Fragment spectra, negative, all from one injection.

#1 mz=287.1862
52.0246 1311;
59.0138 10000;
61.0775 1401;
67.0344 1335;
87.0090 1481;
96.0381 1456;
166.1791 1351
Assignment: Ion formula C15H27O5-; adduct and structure open. Confidence 0.97. RT 29.6 min. CE 30.

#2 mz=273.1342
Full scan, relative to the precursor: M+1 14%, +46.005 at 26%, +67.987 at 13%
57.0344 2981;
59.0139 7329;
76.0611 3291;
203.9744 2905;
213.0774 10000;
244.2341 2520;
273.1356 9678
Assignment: Ion formula C13H21O6-; adduct and structure open. Confidence 0.94. RT 29.6 min. CE 30.

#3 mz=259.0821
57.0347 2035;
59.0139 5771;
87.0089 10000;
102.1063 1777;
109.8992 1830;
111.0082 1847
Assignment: Ion formula C11H15O7-; adduct and structure open. Confidence 0.99. RT 29.6 min. CE 30.

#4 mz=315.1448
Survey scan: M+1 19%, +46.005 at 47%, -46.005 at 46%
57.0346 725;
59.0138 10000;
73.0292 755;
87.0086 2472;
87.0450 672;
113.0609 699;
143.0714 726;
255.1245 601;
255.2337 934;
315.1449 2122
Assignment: Best ion formula, uncertain: C15H23O7-. Confidence 0.69. RT 29.7 min. CE 30.

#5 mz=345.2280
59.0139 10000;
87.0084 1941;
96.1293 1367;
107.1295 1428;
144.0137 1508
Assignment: Ion formula C18H33O6-; adduct and structure open. Confidence 0.96. RT 29.6 min. CE 30.

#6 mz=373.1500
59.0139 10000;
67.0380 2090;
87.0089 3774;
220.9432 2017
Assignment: Ion formula C17H25O9-; adduct and structure open. Confidence 0.91. RT 29.6 min. CE 30.

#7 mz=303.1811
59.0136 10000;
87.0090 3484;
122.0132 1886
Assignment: Ion formula C15H27O6-; adduct and structure open. Confidence 0.94. RT 29.6 min. CE 30.

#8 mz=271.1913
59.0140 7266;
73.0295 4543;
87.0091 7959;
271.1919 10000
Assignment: Ion formula C15H27O4-; adduct and structure open. Confidence 0.99. RT 29.6 min. CE 30.

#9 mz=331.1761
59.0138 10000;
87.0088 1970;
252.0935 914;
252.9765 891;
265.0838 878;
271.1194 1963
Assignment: Ion formula C16H27O7-; adduct and structure open. Confidence 0.98. RT 29.6 min. CE 30.

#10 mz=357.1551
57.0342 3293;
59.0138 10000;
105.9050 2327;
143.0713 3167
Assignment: Ion formula C17H25O8-; adduct and structure open. Confidence 0.92. RT 29.6 min. CE 30.

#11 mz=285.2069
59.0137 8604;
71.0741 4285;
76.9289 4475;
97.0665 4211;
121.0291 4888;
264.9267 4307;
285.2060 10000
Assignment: Ion formula C16H29O4-; adduct and structure open. Confidence 0.94. RT 29.6 min. CE 30.

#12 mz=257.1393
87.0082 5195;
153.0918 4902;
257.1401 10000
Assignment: Ion formula C13H21O5-; adduct and structure open. Confidence 0.95. RT 29.6 min. CE 30.

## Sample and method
Species: Caenorhabditis elegans
MS platform: Thermo Orbitrap ID-X Tribrid
Study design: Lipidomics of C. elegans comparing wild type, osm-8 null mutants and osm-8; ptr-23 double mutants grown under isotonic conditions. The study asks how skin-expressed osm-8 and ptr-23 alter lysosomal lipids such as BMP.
Sample metadata: time: day 1 adult; genotype: osm-8(dr170) ptr-23(dr180) double mutant; method: negative mode lipidomics, C18; medium: NGM plates with OP50, 51 mM NaCl; material: whole worms (day 1 adults)
Title: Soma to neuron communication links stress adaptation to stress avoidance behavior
